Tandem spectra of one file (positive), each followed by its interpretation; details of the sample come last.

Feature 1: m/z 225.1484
85.0286, 358 [C4H5O2+] | 95.0492, 582 [C6H7O+] | 99.0441, 999 [C5H7O2+] | 105.0700, 335 [C8H9+] | 107.0856, 405 [C8H11+] |
109.0649, 430 [C7H9O+] | 119.0855, 399 [C9H11+] | 121.1013, 413 | 123.0804, 427 [C8H11O+] | 125.0961, 791 |
137.0961, 339 [C9H13O+ loss of C4H8O2] | 149.0962, 741 [C10H13O+ loss of C3H8O2] | 161.0963, 544 [C11H13O+ loss of C2H8O2] | 167.1066, 445 [C10H15O2+ loss of C3H6O] | 179.1067, 941 [C11H15O2+ loss of C2H6O] |
207.1016, 783 | 207.1376, 677 [C13H19O2+ loss of H2O] | 225.1476, 344 [C13H21O3+ (precursor)]
ID: Composition C13H21O3+; not identified further. (p = 1.00). RT = 168 s

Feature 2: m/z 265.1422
93.0700, 62 [C7H9+] | 99.0441, 161 [C5H7O2+] | 105.0700, 44 [C8H9+] | 109.0649, 82 [C7H9O+] | 119.0855, 61 [C9H11+] |
123.0805, 93 [C8H11O+] | 145.1013, 64 [C11H13+] | 147.0804, 65 [C10H11O+] | 159.1169, 87 [C12H15+] | 161.0962, 66 [C11H13O+] |
187.1117, 90 [C13H15O+ loss of C2H6O3] | 189.0910, 66 [C12H13O2+ loss of C3H8O2] | 201.1273, 45 [C14H17O+ loss of CH2O2 + H2O] | 205.1224, 223 [C13H17O2+ loss of C2H4O2] | 207.1016, 87 [C12H15O3+ loss of C3H6O] |
229.1222, 47 [C15H17O2+ loss of 2 H2O] | 247.1328, 160 [C15H19O3+ loss of H2O] | 265.1425, 999 [C15H21O4+ (precursor)]
ID: Composition C15H21O4+; not identified further. (p = 1.00). RT = 168 s

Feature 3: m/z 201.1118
83.0857, 273 [C6H11+] | 87.0441, 14 [C4H7O2+] | 87.0804, 13 [C5H11O+] | 93.0701, 28 [C7H9+] | 95.0854, 18 [C7H11+] |
99.0441, 29 [C5H7O2+] | 111.0805, 135 [C7H11O+ loss of C3H6O3] | 121.0651, 16 [C8H9O+ loss of C2H8O3] | 129.0908, 27 [C7H13O2+ loss of C3H4O2] | 139.0753, 42 [C8H11O2+ loss of C2H6O2] |
143.0855, 10 | 145.1011, 15 | 157.0862, 97 [C8H13O3+ loss of C2H4O] | 159.1167, 17 | 175.0968, 32 [C8H15O4+ loss of C2H2] |
183.1019, 83 [C10H15O3+ loss of H2O] | 183.1171, 11 | 201.1120, 999 [C10H17O4+ (precursor)]
ID: Composition C10H17O4+; not identified further. May be an in-source fragment. (p = 1.00). RT = 169 s

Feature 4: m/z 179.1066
91.0542, 226 [C7H7+ loss of C4H8O2] | 93.0699, 210 [C7H9+ loss of C4H6O2] | 95.0492, 161 [C6H7O+ loss of C5H8O] | 97.0285, 258 [C5H5O2+ loss of C6H10] | 105.0699, 401 [C8H9+ loss of C3H6O2] |
107.0492, 215 [C7H7O+ loss of C4H8O] | 107.0856, 225 [C8H11+ loss of C3H4O2] | 109.0647, 165 [C7H9O+ loss of C4H6O] | 119.0856, 374 [C9H11+ loss of C2H4O2] | 121.0648, 181 [C8H9O+ loss of C3H6O] |
133.0647, 126 [C9H9O+ loss of C2H6O] | 133.1012, 999 [C10H13+ loss of CH2O2] | 137.0962, 282 [C9H13O+ loss of C2H2O] | 143.0855, 135 [C11H11+ loss of 2 H2O] | 151.0754, 531 [C9H11O2+ loss of C2H4] |
151.1117, 240 [C10H15O+ loss of CO] | 161.0961, 811 [C11H13O+ loss of H2O] | 179.1066, 947 [C11H15O2+ (precursor)]
ID: Composition C11H15O2+; not identified further. (p = 1.00). RT = 169 s

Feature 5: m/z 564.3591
83.0493, 48 | 87.0442, 124 [C4H7O2+] | 89.0598, 999 [C4H9O2+] | 107.0704, 26 | 127.0755, 30 |
131.0702, 31 [C6H11O3+] | 133.0859, 506 [C6H13O3+] | 145.0860, 21 | 177.1122, 139 [C8H17O4+] | 547.3323, 88 [C24H51O13+ loss of NH3]
ID: [M+NH4]+ of C24H50O13. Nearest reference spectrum dodecaethylene glycol, C(COCCOCCOCCO)OCCOCCOCCOCCOCCOCCOCCOCCO; the fit is partial, so an isomer is as likely. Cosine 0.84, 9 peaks. RT = 171 s

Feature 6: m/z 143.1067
79.0181, 23 | 79.0544, 65 [C6H7+ loss of C2H8O2] | 81.0701, 90 [C6H9+ loss of C2H6O2] | 83.0493, 200 [C5H7O+ loss of C3H8O] | 83.0857, 215 [C6H11+ loss of C2H4O2] |
85.0649, 822 [C5H9O+ loss of C3H6O] | 91.0544, 21 | 97.0647, 25 | 97.1012, 428 [C7H13+ loss of CH2O2] | 99.0442, 20 |
105.0700, 20 | 107.0856, 999 [C8H11+ loss of 2 H2O] | 120.0236, 28 | 125.0961, 774 | 128.0621, 70 |
143.1067, 332 [C8H15O2+ (precursor)]
ID: Composition C8H15O2+; not identified further. (p = 1.00). RT = 171 s

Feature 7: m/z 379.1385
83.0494, 41 [C5H7O+] | 91.0541, 52 [C7H7+] | 107.0494, 51 [C7H7O+] | 121.0646, 40 [C8H9O+] | 137.0598, 40 |
153.0544, 37 | 167.0703, 112 [C9H11O3+] | 179.0702, 320 [C10H11O3+] | 181.0496, 868 [C9H9O4+] | 181.0857, 101 [C10H13O3+] |
193.0866, 46 [C11H13O3+] | 207.0652, 999 [C11H11O4+] | 213.0914, 55 [C14H13O2+] | 241.0858, 63 [C15H13O3+] | 273.1124, 101 [C16H17O4+] |
301.1066, 120 [C17H17O5+ loss of C2H6O3] | 333.1342, 113 [C18H21O6+ loss of CH2O2] | 361.1640, 48
ID: Composition C19H23O8+; not identified further. (p = 1.00). RT = 173 s

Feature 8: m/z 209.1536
93.0699, 126 [C7H9+] | 95.0855, 117 [C7H11+] | 99.0441, 176 [C5H7O2+] | 99.0804, 121 [C6H11O+] | 105.0699, 91 [C8H9+] |
107.0856, 168 [C8H11+] | 109.0648, 118 [C7H9O+] | 109.1012, 135 [C8H13+] | 119.0855, 88 [C9H11+ loss of C4H10O2] | 121.1012, 164 |
123.0804, 669 [C8H11O+ loss of C5H10O] | 133.1012, 240 [C10H13+ loss of C3H8O2] | 149.1325, 174 [C11H17+ loss of C2H4O2] | 151.1118, 999 [C10H15O+ loss of C3H6O] | 167.1430, 104 [C11H19O+ loss of C2H2O] |
173.1325, 169 [C13H17+ loss of 2 H2O] | 191.1430, 275 [C13H19O+ loss of H2O] | 209.1536, 563 [C13H21O2+ (precursor)]
ID: Composition C13H21O2+; not identified further. (p = 1.00). RT = 173 s

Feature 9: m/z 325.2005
81.0337, 320 [C5H5O+] | 89.0598, 86 | 93.0699, 42 [C7H9+] | 95.0489, 64 [C6H7O+] | 97.0649, 51 [C6H9O+] |
99.0442, 101 [C5H7O2+] | 107.0855, 42 [C8H11+] | 109.0284, 113 [C6H5O2+] | 109.0645, 65 [C7H9O+] | 123.0807, 53 [C8H11O+] |
125.0962, 48 | 137.0961, 50 [C9H13O+] | 140.0469, 60 | 155.0707, 58 [C8H11O3+] | 171.0652, 45 [C8H11O4+] |
181.0495, 999 [C9H9O4+] | 307.1529, 70 | 325.1992, 818 [C18H29O5+ (precursor)]
ID: The ion is best explained as C18H29O5+. RT = 173 s

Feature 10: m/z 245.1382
79.0544, 117 [C6H7+] | 81.0701, 91 [C6H9+] | 83.0494, 40 | 83.0857, 380 [C6H11+] | 93.0700, 79 [C7H9+] |
97.1012, 999 [C7H13+] | 107.0855, 280 [C8H11+] | 109.1014, 43 [C8H13+] | 111.0805, 67 [C7H11O+] | 125.0961, 994 |
135.0804, 102 [C9H11O+] | 143.1069, 42 [C8H15O2+] | 153.0910, 80 [C9H13O2+ loss of C3H8O3] | 171.1017, 150 [C9H15O3+ loss of C3H6O2] | 183.1021, 35 |
189.1121, 687 [C9H17O4+ loss of C3H4O] | 201.1121, 139 [C10H17O4+ loss of C2H4O] | 245.1382, 717 [C12H21O5+ (precursor)]
ID: Composition C12H21O5+; not identified further. (p = 0.99). RT = 175 s

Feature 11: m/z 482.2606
81.0700, 70 [C6H9+] | 85.0285, 69 [C4H5O2+] | 86.0965, 27 | 87.0441, 97 [C4H7O2+] | 93.0699, 89 [C7H9+] |
97.0285, 146 [C5H5O2+] | 104.1070, 82 | 107.0855, 67 [C8H11+] | 115.0390, 249 [C5H7O3+] | 133.0495, 159 [C5H9O4+] |
135.1167, 212 [C10H15+] | 145.0497, 32 | 153.1274, 999 [C10H17O+] | 184.0735, 98
ID: Composition C21H40NO11+; not identified further. (p = 0.99). RT = 176 s

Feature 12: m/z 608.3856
83.0493, 125 | 87.0442, 145 [C4H7O2+] | 89.0598, 999 [C4H9O2+] | 113.0597, 40 | 127.0752, 44 |
131.0703, 34 | 133.0859, 533 [C6H13O3+] | 175.0966, 25 | 177.1122, 118 [C8H17O4+] | 461.7710, 20 |
591.3555, 74
ID: Tentative: HO-PEG13-OH (C26H54O14, [M+NH4]+), OCCOCCOCCOCCOCCOCCOCCOCCOCCOCCOCCOCCOCCO, or a close isomer. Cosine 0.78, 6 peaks. RT = 176 s

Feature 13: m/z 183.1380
81.0701, 158 [C6H9+] | 89.0598, 248 | 95.0492, 324 [C6H7O+ loss of C5H12O] | 95.0856, 661 [C7H11+ loss of C4H8O2] | 97.0648, 112 [C6H9O+ loss of C5H10O] |
99.0441, 151 [C5H7O2+ loss of C6H12] | 121.1013, 103 | 123.0441, 315 | 123.0805, 161 [C8H11O+ loss of C3H8O] | 123.1169, 999 [C9H15+ loss of C2H4O2] |
125.0597, 109 [C7H9O2+ loss of C4H10] | 125.0962, 296 | 137.0962, 115 [C9H13O+ loss of C2H6O] | 141.1274, 404 [C9H17O+ loss of C2H2O] | 155.0704, 97 |
165.0912, 138 | 165.1276, 133 [C11H17O+ loss of H2O] | 183.1378, 204 [C11H19O2+ (precursor)]
ID: Composition C11H19O2+; not identified further. (p = 1.00). RT = 177 s

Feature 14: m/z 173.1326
81.0701, 17 | 91.0543, 18 | 105.0700, 36 [C8H9+ loss of C5H8] | 117.0699, 19 | 119.0856, 47 [C9H11+ loss of C4H6] |
129.0699, 25 [C10H9+ loss of C3H8] | 131.0856, 497 [C10H11+ loss of C3H6] | 133.1009, 10 | 143.0855, 37 [C11H11+ loss of C2H6] | 144.0935, 34 |
145.1012, 184 [C11H13+ loss of C2H4] | 158.1091, 141 [C12H14+•] | 171.1172, 20 | 173.1326, 999 [C13H17+ (precursor)]
ID: Composition C13H17+; not identified further. (p = 1.00). RT = 178 s

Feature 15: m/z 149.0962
79.0544, 154 [C6H7+ loss of C4H6O] | 81.0701, 101 [C6H9+ loss of C4H4O] | 91.0543, 382 [C7H7+ loss of C3H6O] | 93.0699, 714 [C7H9+ loss of C3H4O] | 95.0492, 52 [C6H7O+ loss of C4H6] |
95.0856, 28 | 105.0336, 77 [C7H5O+ loss of C3H8] | 105.0699, 156 [C8H9+ loss of C2H4O] | 107.0491, 45 [C7H7O+ loss of C3H6] | 107.0856, 999 [C8H11+ loss of C2H2O] |
109.0648, 30 | 116.0621, 64 | 119.0855, 36 | 121.0648, 80 [C8H9O+ loss of C2H4] | 121.1012, 610 |
129.0698, 74 | 131.0855, 885 [C10H11+ loss of H2O] | 149.0962, 997 [C10H13O+ (precursor)]
ID: Composition C10H13O+; not identified further. (p = 1.00). RT = 178 s

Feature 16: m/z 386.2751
87.0441, 77 [C4H7O2+] | 89.0598, 999 [C4H9O2+] | 101.0597, 84 [C5H9O2+] | 103.0754, 302 [C5H11O2+] | 133.0860, 430 [C6H13O3+] |
137.0598, 81 [C8H9O2+] | 143.1179, 66 | 147.1015, 210 [C7H15O3+] | 151.0968, 29 | 159.1492, 75 |
161.1174, 33 | 177.1124, 54 [C8H17O4+] | 185.1286, 121 | 191.1281, 70 [C9H19O4+] | 205.1438, 27 |
209.1365, 26 | 305.1392, 32 | 369.2491, 209 [C17H37O8+ loss of NH3]
ID: Ion C17H40NO8+, likely [M+NH4]+ of C17H36O8; structure open. (p = 0.95). RT = 179 s

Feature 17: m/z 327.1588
103.0542, 95 [C8H7+] | 105.0699, 53 [C8H9+] | 109.0647, 38 | 121.0648, 64 [C8H9O+] | 131.0491, 225 [C9H7O+] |
133.0648, 413 [C9H9O+] | 135.0804, 127 [C9H11O+] | 137.0597, 999 [C8H9O2+] | 145.0648, 101 [C10H9O+] | 151.0754, 152 [C9H11O2+] |
157.0647, 31 | 163.0754, 698 [C10H11O2+] | 175.0754, 40 | 189.0909, 32 | 235.1119, 36 |
263.1069, 56 [C18H15O2+ loss of C2H8O2] | 295.1326, 109 [C19H19O3+ loss of CH4O] | 327.1560, 74 [C20H23O4+ (precursor)]
ID: Composition C20H23O4+; not identified further. (p = 1.00). RT = 179 s

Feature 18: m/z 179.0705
91.0542, 105 [C7H7+ benzyl/tropylium] | 95.0492, 26 [C6H7O+ loss of C4H4O2] | 105.0699, 144 [C8H9+ loss of C2H2O3] | 115.0543, 24 [C9H7+ loss of CH2O2 + H2O] | 119.0491, 318 [C8H7O+ loss of C2H4O2] |
123.0440, 37 [C7H7O2+ loss of C3H4O] | 133.0648, 221 [C9H9O+ loss of CH2O2] | 133.1010, 21 | 136.0518, 27 | 137.0597, 26 [C8H9O2+ loss of C2H2O] |
146.0362, 54 | 147.0440, 999 [C9H7O2+ coumaroyl acylium] | 161.0597, 641 [C10H9O2+ loss of H2O] | 179.0702, 645 [C10H11O3+ (precursor)]
ID: [M+H]+ of Coniferyl aldehyde (C10H10O3); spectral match. COc1cc(C=CC=O)ccc1O. RT = 180 s

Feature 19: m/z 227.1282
79.0544, 74 [C6H7+] | 81.0700, 63 [C6H9+] | 83.0493, 18 | 83.0857, 86 [C6H11+] | 93.0699, 46 [C7H9+] |
97.1012, 378 [C7H13+] | 101.0597, 25 [C5H9O2+] | 107.0855, 143 [C8H11+] | 109.1012, 64 [C8H13+] | 111.0804, 18 |
117.0698, 24 [C9H9+] | 125.0961, 515 | 135.0804, 66 [C9H11O+ loss of C3H8O3] | 143.1066, 27 [C8H15O2+ loss of C4H4O2] | 153.0910, 45 [C9H13O2+ loss of C3H6O2] |
171.1016, 70 [C9H15O3+ loss of C3H4O] | 189.1121, 291 [C9H17O4+ loss of C3H2] | 227.1279, 999 [C12H19O4+ (precursor)]
ID: Composition C12H19O4+; not identified further. May be an in-source fragment. (p = 1.00). RT = 181 s

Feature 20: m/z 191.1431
81.0701, 70 [C6H9+] | 105.0699, 128 [C8H9+ loss of C5H10O] | 107.0491, 139 [C7H7O+ loss of C6H12] | 107.0856, 238 [C8H11+ loss of C5H8O] | 109.1012, 87 [C8H13+ loss of C5H6O] |
119.0855, 88 [C9H11+ loss of C4H8O] | 121.1011, 164 | 131.0856, 226 [C10H11+ loss of C3H8O] | 133.1012, 999 [C10H13+ loss of C3H6O] | 135.0804, 129 [C9H11O+ loss of C4H8] |
137.0961, 143 [C9H13O+ loss of C4H6] | 145.1011, 236 [C11H13+ loss of C2H6O] | 149.0963, 120 [C10H13O+ loss of C3H6] | 149.1325, 167 [C11H17+ loss of C2H2O] | 163.1118, 157 [C11H15O+ loss of C2H4] |
173.0965, 73 | 173.1326, 317 [C13H17+ loss of H2O] | 191.1429, 532 [C13H19O+ (precursor)]
ID: Composition C13H19O+; not identified further. (p = 1.00). RT = 181 s

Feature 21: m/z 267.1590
93.0699, 99 [C7H9+] | 99.0440, 134 [C5H7O2+] | 101.0597, 152 [C5H9O2+] | 107.0855, 179 [C8H11+] | 111.0803, 109 [C7H11O+] |
121.1011, 154 | 123.0804, 174 [C8H11O+] | 125.0597, 187 [C7H9O2+] | 149.0961, 302 [C10H13O+] | 163.1117, 112 [C11H15O+] |
167.1067, 236 [C10H15O2+] | 189.1274, 166 [C13H17O+ loss of C2H6O3] | 191.1066, 295 [C12H15O2+ loss of C3H8O2] | 207.1380, 105 [C13H19O2+ loss of C2H4O2] | 209.1172, 999 [C12H17O3+ loss of C3H6O] |
231.1381, 121 [C15H19O2+ loss of 2 H2O] | 249.1485, 286 [C15H21O3+ loss of H2O] | 267.1577, 528 [C15H23O4+ (precursor)]
ID: Composition C15H23O4+; not identified further. (p = 1.00). RT = 182 s

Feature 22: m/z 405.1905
103.0543, 25 | 105.0698, 30 | 107.0492, 61 [C7H7O+] | 131.0492, 69 [C9H7O+] | 133.0648, 53 [C9H9O+] |
137.0598, 27 | 147.0441, 22 | 151.0756, 32 | 161.0597, 92 [C10H9O2+] | 163.0754, 160 [C10H11O2+] |
167.0703, 999 [C9H11O3+] | 179.0703, 32 | 181.0859, 53 [C10H13O3+] | 187.0753, 30 | 193.0860, 208 [C11H13O3+] |
219.1022, 23 | 323.1275, 26 | 355.1547, 34
ID: Composition C22H29O7+; not identified further. (p = 1.00). RT = 182 s

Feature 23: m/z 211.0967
81.0701, 208 [C6H9+] | 93.0700, 229 [C7H9+] | 95.0492, 210 [C6H7O+] | 95.0856, 284 [C7H11+] | 99.0441, 502 [C5H7O2+] |
107.0856, 363 [C8H11+] | 109.0649, 264 [C7H9O+] | 109.1012, 506 [C8H13+] | 119.0855, 231 [C9H11+ loss of C2H4O4] | 123.0803, 317 [C8H11O+ loss of C3H4O3] |
125.0961, 363 | 133.1009, 255 [C10H13+ loss of CH2O4] | 135.1168, 434 | 151.1121, 236 | 153.0913, 358 [C9H13O2+ loss of C2H2O2] |
155.0707, 231 [C8H11O3+ loss of C3H4O] | 193.1229, 271 | 211.0961, 999 [C11H15O4+ (precursor)]
ID: Composition C11H15O4+; not identified further. (p = 1.00). RT = 182 s

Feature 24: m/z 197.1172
79.0544, 61 [C6H7+] | 81.0700, 35 | 95.0491, 21 | 95.0855, 217 [C7H11+] | 99.0442, 20 |
105.0699, 222 [C8H9+ loss of C3H8O3] | 107.0856, 23 | 109.0648, 45 [C7H9O+ loss of C4H8O2] | 123.0804, 999 [C8H11O+ loss of C3H6O2] | 133.0648, 52 [C9H9O+ loss of C2H8O2] |
137.0961, 39 | 141.0182, 96 | 151.0394, 58 | 151.0754, 528 [C9H11O2+ loss of C2H6O] | 151.1110, 26 |
179.0707, 21 | 179.1065, 38 | 197.1170, 60 [C11H17O3+ (precursor)]
ID: Composition C11H17O3+; not identified further. (p = 1.00). RT = 182 s

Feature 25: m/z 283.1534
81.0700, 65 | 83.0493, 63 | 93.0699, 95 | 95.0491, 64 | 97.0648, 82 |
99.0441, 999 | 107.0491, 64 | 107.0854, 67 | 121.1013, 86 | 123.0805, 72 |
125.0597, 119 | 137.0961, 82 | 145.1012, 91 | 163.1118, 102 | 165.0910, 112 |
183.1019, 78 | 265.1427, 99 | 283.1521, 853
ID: Unknown. RT = 184 s

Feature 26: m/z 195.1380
93.0700, 185 [C7H9+] | 95.0855, 129 [C7H11+] | 99.0441, 538 [C5H7O2+ loss of C7H12] | 107.0856, 295 [C8H11+ loss of C4H8O2] | 109.0647, 143 [C7H9O+ loss of C5H10O] |
109.1013, 114 [C8H13+ loss of C4H6O2] | 119.0856, 420 [C9H11+ loss of C3H8O2] | 121.1013, 206 | 125.0961, 160 | 135.0805, 204 [C9H11O+ loss of C3H8O] |
135.1168, 402 [C10H15+ loss of C2H4O2] | 137.0961, 999 [C9H13O+ loss of C3H6O] | 149.0963, 145 [C10H13O+ loss of C2H6O] | 149.1327, 128 [C11H17+ loss of CH2O2] | 159.1170, 286 [C12H15+ loss of 2 H2O] |
167.1069, 142 [C10H15O2+ loss of C2H4] | 177.1274, 493 [C12H17O+ loss of H2O] | 195.1381, 500 [C12H19O2+ (precursor)]
ID: Composition C12H19O2+; not identified further. (p = 1.00). RT = 184 s

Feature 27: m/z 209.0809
91.0543, 95 [C7H7+] | 93.0700, 126 [C7H9+] | 103.0543, 233 [C8H7+] | 107.0492, 88 [C7H7O+] | 117.0335, 118 [C8H5O+ loss of C3H8O3] |
121.0648, 335 [C8H9O+ loss of C3H4O3] | 125.0597, 72 | 131.0491, 216 [C9H7O+ loss of C2H6O3] | 145.0284, 423 [C9H5O2+ loss of C2H8O2] | 147.0441, 73 [C9H7O2+ loss of C2H6O2] |
148.0517, 92 | 149.0598, 503 [C9H9O2+ loss of C2H4O2] | 153.0546, 156 [C8H9O3+ loss of C3H4O] | 163.0754, 129 | 177.0547, 999 [C10H9O3+ loss of CH4O] |
181.0858, 147 | 191.0703, 533 [C11H11O3+ loss of H2O] | 209.0809, 681 [C11H13O4+ (precursor)]
ID: Tentative: Sinapaldehyde (C11H12O4, [M+H]+), COc1cc(C=CC=O)cc(OC)c1O, or a close isomer. RT = 185 s

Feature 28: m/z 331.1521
91.0541, 205 [C7H7+] | 109.0649, 171 [C7H9O+] | 119.0491, 170 [C8H7O+] | 137.0597, 993 [C8H9O2+] | 151.0754, 999 [C9H11O2+] |
157.0652, 153 [C11H9O+] | 163.0756, 265 [C10H11O2+] | 189.0909, 349 [C12H13O2+] | 195.0803, 286 [C14H11O+] | 223.0758, 166 |
227.1068, 458 [C15H15O2+] | 253.0863, 241 [C16H13O3+ loss of C3H10O2] | 253.1221, 228 [C17H17O2+ loss of C2H6O3] | 255.1015, 354 [C16H15O3+ loss of C3H8O2] | 271.0959, 187 [C16H15O4+ loss of C3H8O] |
285.1113, 235 [C17H17O4+ loss of C2H6O] | 287.1281, 297 [C17H19O4+ loss of C2H4O] | 316.0902, 497
ID: Ion C19H23O5+, likely [M+H]+ of C19H22O5; structure open. (p = 0.92). RT = 186 s

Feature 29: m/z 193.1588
81.0701, 120 [C6H9+] | 83.0493, 145 [C5H7O+] | 95.0855, 241 [C7H11+ loss of C6H10O] | 105.0699, 158 [C8H9+ loss of C5H12O] | 107.0855, 251 [C8H11+ loss of C5H10O] |
109.0648, 131 [C7H9O+ loss of C6H12] | 109.1012, 429 [C8H13+ loss of C5H8O] | 119.0855, 338 [C9H11+ loss of C4H10O] | 121.1012, 193 | 123.0804, 245 [C8H11O+ loss of C5H10] |
133.1011, 324 [C10H13+ loss of C3H8O] | 135.0804, 131 [C9H11O+ loss of C4H10] | 135.1168, 575 [C10H15+ loss of C3H6O] | 137.0961, 213 [C9H13O+ loss of C4H8] | 147.1167, 144 [C11H15+ loss of C2H6O] |
151.1118, 180 [C10H15O+ loss of C3H6] | 175.1481, 388 [C13H19+ loss of H2O] | 193.1586, 999 [C13H21O+ (precursor)]
ID: Composition C13H21O+; not identified further. (p = 1.00). RT = 187 s

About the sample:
Organism listed for the study: Homo sapiens
Instrument: Q Exactive
Setting: house
Extract: ethanol
Material: surface swab
Dataset: Homechem LCMS data
